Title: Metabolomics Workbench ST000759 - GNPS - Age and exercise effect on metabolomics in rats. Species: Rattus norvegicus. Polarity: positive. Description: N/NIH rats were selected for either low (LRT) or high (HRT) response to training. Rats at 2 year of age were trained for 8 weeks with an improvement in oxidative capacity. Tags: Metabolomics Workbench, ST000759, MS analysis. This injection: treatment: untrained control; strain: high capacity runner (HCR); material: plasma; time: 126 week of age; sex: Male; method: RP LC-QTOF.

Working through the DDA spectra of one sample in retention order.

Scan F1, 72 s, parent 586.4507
89.0599  4 C4H9O2+; 104.1077  2; 133.0848  5; 177.1124  4 C8H17O4+; 221.1326  1 C17H17+; 265.1665  1 C12H25O6+; 371.2289  2 C16H35O9+; 397.2535  1; 415.2524  21 C18H39O10+; 423.1940  1; 566.3215  2; 569.4260  9 C29H61O10+; 575.0034  2; 575.3386  2; 580.6815  2; 582.3000  3; 586.4507  100 C29H64NO10+ (precursor)
Assignment: Likely formula C29H60O10 ([M+NH4]+, ion C29H64NO10+). Class: Organooxygen compounds. (p = 0.93).
Chance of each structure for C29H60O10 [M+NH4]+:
  0.24 CCCCCCCCCCCOCCOCCOCCOCCOCCOCCOCCOCCOCCO
  0.05 CCCCCCCCCC(C)OCCOCCOCCOCCOCCOCCOCCOCCOCCO (in silico)
  0.71 none of these

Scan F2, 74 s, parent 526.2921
104.1073  2; 337.2732  2 C21H37O3+; 343.2791  2; 354.2811  3 C24H36NO+; 385.2737  35 C25H37O3+; 423.2533  3; 467.2730  14; 508.2837  9 C27H43NO6P+; 526.2930  100 C27H45NO7P+ (precursor)
Assignment: Level 3: LPE 22:6 | C27H44NO7P | [M+H]+.

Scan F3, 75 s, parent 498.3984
89.0603  4 C4H9O2+; 102.1259  2; 119.0860  1 C9H11+; 133.0867  8 C6H13O3+; 177.1117  5 C8H17O4+; 184.0741  4 C9H12O4+•; 185.0764  4; 186.0767  3 C8H12NO4+; 221.1405  3; 239.1491  2 C10H23O6+; 327.2025  35 C14H31O8+; 372.9726  6; 481.3717  22 C25H53O8+; 481.4116  2; 486.9468  3; 498.4035  100 C25H56NO8+ (precursor)
Assignment: Likely formula C25H52O8 ([M+NH4]+, ion C25H56NO8+). Class: Organooxygen compounds. (p = 0.95).
Chance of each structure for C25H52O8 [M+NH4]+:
  0.30 CCCCCCCCCCCOCCOCCOCCOCCOCCOCCOCCO
  0.06 CCCCCCCCCC(C)OCCOCCOCCOCCOCCOCCOCCO (in silico)
  0.64 none of these

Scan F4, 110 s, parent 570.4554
89.0613  7; 133.0867  15 C6H13O3+; 177.1125  10 C8H17O4+; 221.1392  3 C10H21O5+; 327.2015  3 C14H31O8+; 371.2280  61 C16H35O9+; 511.2786  4; 553.4302  10 C29H61O9+; 570.4554  100 C29H64NO9+ (precursor)
Assignment: Likely formula C29H60O9 ([M+NH4]+, ion C29H64NO9+). Class: Organooxygen compounds. (p = 0.96).
Chance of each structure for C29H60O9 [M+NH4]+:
  0.23 CCCCCCCCCCCC(C)OCCOCCOCCOCCOCCOCCOCCOCCO
  0.06 CCCCCCCCCCCCCOCCOCCOCCOCCOCCOCCOCCOCCO
  0.03 CCCCCCC(CCCCCC)OCCOCCOCCOCCOCCOCCOCCOCCO (in silico)
  0.68 none of these

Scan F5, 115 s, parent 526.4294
89.0615  11; 133.0866  22; 177.1128  11; 221.1388  3; 283.1753  4 C12H27O7+; 327.2024  76 C14H31O8+; 509.4052  18 C27H57O8+; 526.4313  100 C27H60NO8+ (precursor)
Assignment: Likely formula C27H56O8 ([M+NH4]+, ion C27H60NO8+). Class: Organooxygen compounds. (p = 0.92)

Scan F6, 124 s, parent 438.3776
89.0612  18; 133.0862  30; 177.1120  8; 195.1227  5 C8H19O5+; 239.1491  100 C10H23O6+; 421.3528  50 C23H49O6+; 438.3788  69 C23H52NO6+ (precursor)
Assignment: Likely formula C23H48O6 ([M+NH4]+, ion C23H52NO6+). Class: Organooxygen compounds. (p = 0.98).
Chance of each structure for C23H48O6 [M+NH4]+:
  0.20 2-[2-[2-[2-(2-tridecoxyethoxy)ethoxy]ethoxy]ethoxy]ethanol, CCCCCCCCCCCCCOCCOCCOCCOCCOCCO
  0.08 CCCCCCCCCCCC(C)OCCOCCOCCOCCOCCO (in silico)
  0.03 CC(C)CC(C)CCCC(C)CCOCCOCCOCCOCCOCCO
  0.69 none of these

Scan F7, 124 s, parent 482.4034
89.0616  17; 133.0861  29; 177.1122  17; 239.1488  5 C10H23O6+; 283.1754  100 C12H27O7+; 465.3788  41 C25H53O7+; 482.4045  94 C25H56NO7+ (precursor)
Assignment: Likely formula C25H52O7 ([M+NH4]+, ion C25H56NO7+). Class: Organooxygen compounds. (p = 0.94).
Chance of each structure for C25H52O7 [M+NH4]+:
  0.22 CCCCCCCCCCCCCOCCOCCOCCOCCOCCOCCO
  0.10 CCCCCCCCCCCC(C)OCCOCCOCCOCCOCCOCCO (in silico)
  0.68 none of these

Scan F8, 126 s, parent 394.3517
89.0609  19; 133.0861  20; 151.0961  4 C6H15O4+; 177.1130  8; 195.1233  100 C8H19O5+; 377.3279  68 C21H45O5+; 394.3546  45 C21H48NO5+ (precursor)
Assignment: Likely formula C21H44O5 ([M+NH4]+, ion C21H48NO5+). Class: Organooxygen compounds. (p = 0.95).
Chance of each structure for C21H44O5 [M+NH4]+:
  0.26 2-[2-[2-(2-tridecoxyethoxy)ethoxy]ethoxy]ethanol, CCCCCCCCCCCCCOCCOCCOCCOCCO
  0.03 2-[2-[2-[2-(11-methyldodecoxy)ethoxy]ethoxy]ethoxy]ethanol, CC(C)CCCCCCCCCCOCCOCCOCCOCCO
  0.71 none of these

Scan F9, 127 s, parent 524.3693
125.0002  7; 184.0730  100 C5H15NO4P+; 506.3603  17 C26H53NO6P+; 524.3688  81 C26H55NO7P+ (precursor)
Assignment: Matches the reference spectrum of LPC 18:0: C26H54NO7P, ion [M+H]+. Class: lysophosphatidylcholine.

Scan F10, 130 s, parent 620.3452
88.1131  100 C5H14N+; 89.1156  29; 90.1171  4; 119.0870  6 C6H12FO+; 132.1143  4 C5H14N3O+; 132.1382  95 C7H18NO+; 184.0743  5; 487.2778  8; 503.2492  8 C34H32FN2O+; 532.2547  5 C33H31FN5O+; 532.2874  6 C34H35FN5+; 533.2851  5 C33H34FN6+; 546.3503  23; 562.3196  22 C35H39FN6+•; 603.3010  11; 618.3824  7
Assignment: C37H43FN7O+ fits the precursor and fragments; [M+H]+ of C37H42FN7O. Structure not assigned.

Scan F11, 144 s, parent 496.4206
89.0614  11; 133.0868  18; 177.1127  10; 184.0730  4; 283.1754  83 C12H27O7+; 479.3940  25 C26H55O7+; 496.4210  100 C26H58NO7+ (precursor)
Assignment: Likely formula C26H54O7 ([M+NH4]+, ion C26H58NO7+). Class: Organooxygen compounds. (p = 0.99).
Chance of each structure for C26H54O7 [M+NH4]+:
  0.30 3,6,9,12,15,18-Hexaoxadotriacontan-1-ol, CCCCCCCCCCCCCCOCCOCCOCCOCCOCCOCCO
  0.07 CCCCCCCCCCCCC(C)OCCOCCOCCOCCOCCOCCO (in silico)
  0.63 none of these

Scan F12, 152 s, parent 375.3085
315.2231  8; 357.2999  100 C21H41O4+; 375.3089  21 C21H43O5+ (precursor)
Assignment: Likely formula C21H42O5 ([M+H]+, ion C21H43O5+). (p = 0.99).
Chance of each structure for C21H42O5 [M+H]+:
  0.20 [3-hydroxy-2,2-bis(hydroxymethyl)propyl] hexadecanoate, CCCCCCCCCCCCCCCC(=O)OCC(CO)(CO)CO
  0.80 none of these

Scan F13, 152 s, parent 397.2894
59.0657  1; 119.0864  20 C9H11+; 133.0607  2; 133.0676  2; 135.0803  1 C9H11O+; 181.1047  2; 199.1146  2; 201.1332  1; 263.1269  5; 315.2240  2; 337.1820  2; 397.2946  100 C21H42NaO5+ (precursor)
Assignment: Likely formula C21H42O5 ([M+Na]+, ion C21H42NaO5+). This ion alone may not settle the call. (p = 0.92)

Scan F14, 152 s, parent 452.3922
89.0607  16; 133.0863  26; 177.1129  8; 195.1234  4 C8H19O5+; 239.1494  100 C10H23O6+; 435.3688  51 C24H51O6+; 452.3953  81 C24H54NO6+ (precursor)
Assignment: Likely formula C24H50O6 ([M+NH4]+, ion C24H54NO6+). Class: Organooxygen compounds. (p = 0.98).
Chance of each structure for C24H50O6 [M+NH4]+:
  0.43 CCCCCCCCCCCCCCOCCOCCOCCOCCOCCO
  0.05 CCCCCCCCCCCCC(C)OCCOCCOCCOCCOCCO (in silico)
  0.52 none of these

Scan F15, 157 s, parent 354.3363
55.0576  4; 81.0704  7 C6H9+; 83.0871  6; 95.0882  8; 97.1011  5 C7H13+; 109.1031  4; 121.0998  4; 123.1178  4 C9H15+; 133.1036  5; 147.1151  5; 193.1594  4 C13H21O+; 212.1999  12; 228.1964  10 C13H26NO2+; 301.2870  12; 319.3009  31 C22H39O+; 336.3267  53 C22H42NO+; 337.3093  28 C22H41O2+; 354.3365  100 C22H44NO2+ (precursor)
Assignment: The ion is C22H44NO2+. (p = 1.00)

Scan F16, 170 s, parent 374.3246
88.1126  7; 95.0871  5; 109.1013  4 C8H13+; 121.1007  7 C9H13+; 135.1152  9; 149.1338  6; 247.2413  29 C18H31+; 265.2520  66 C18H33O+; 283.2630  13 C18H35O2+; 326.3458  5; 339.2890  84 C21H39O3+; 357.3001  100 C21H41O4+; 374.3257  31 C21H44NO4+ (precursor)
Assignment: [M+NH4]+ of MG 18:1, C21H40O4. (p = 0.90)

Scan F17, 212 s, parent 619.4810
88.1131  4 C5H14N+; 184.0724  55; 619.4769  100 C33H68N2O6P+ (precursor)
Assignment: SM 28:1;O2, C33H67N2O6P, [M+H]+; sphingomyelin by its class-specific fragments.

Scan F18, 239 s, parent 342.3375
57.0722  5; 71.0880  5; 135.1169  5 C10H15+; 149.1319  6 C11H17+; 153.1288  5; 163.1500  5; 171.1392  5 C10H19O2+; 181.1598  5 C12H21O+; 185.1519  6; 199.1685  7 C12H23O2+; 213.1854  8 C13H25O2+; 241.2154  7 C15H29O2+; 255.2354  6; 269.2489  9 C17H33O2+; 289.2849  6; 307.2971  15; 325.3101  100 C21H41O2+; 342.3366  49 C21H44NO2+ (precursor)
Assignment: The ion is C21H44NO2+. (p = 0.99).
Chance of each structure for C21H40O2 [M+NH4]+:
  0.10 10-[(1R,2S)-2-octylcyclopropyl]decanoic acid, CCCCCCCCC1CC1CCCCCCCCCC(=O)O
  0.90 none of these

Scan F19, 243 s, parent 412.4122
88.1129  100 C5H14N+; 100.1126  30 C6H14N+; 102.1289  6 C6H16N+; 181.1219  5; 325.2805  7; 352.2613  6; 395.3087  6; 395.3886  13 C26H51O2+; 412.4152  35 C26H54NO2+ (precursor)
Assignment: The ion is C26H54NO2+. (p = 0.98)

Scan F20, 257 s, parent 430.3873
88.1127  1 C5H14N+; 98.0982  1; 102.1281  1 C6H16N+; 116.1066  1 C6H14NO+; 156.1381  3 C9H18NO+; 174.1485  12 C9H20NO2+; 297.2793  12 C19H37O2+; 395.3502  1; 412.3761  1; 413.3622  1 C25H49O4+; 430.3881  100 C25H52NO4+ (precursor)
Assignment: Likely formula C25H51NO4 ([M+H]+, ion C25H52NO4+). Class: Fatty Acyls. (p = 0.98).
Chance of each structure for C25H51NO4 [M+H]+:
  0.17 CCCCCCCCCCCCCCCC(=O)OC(C)CN(CC(C)O)CC(C)O (in silico)
  0.83 none of these
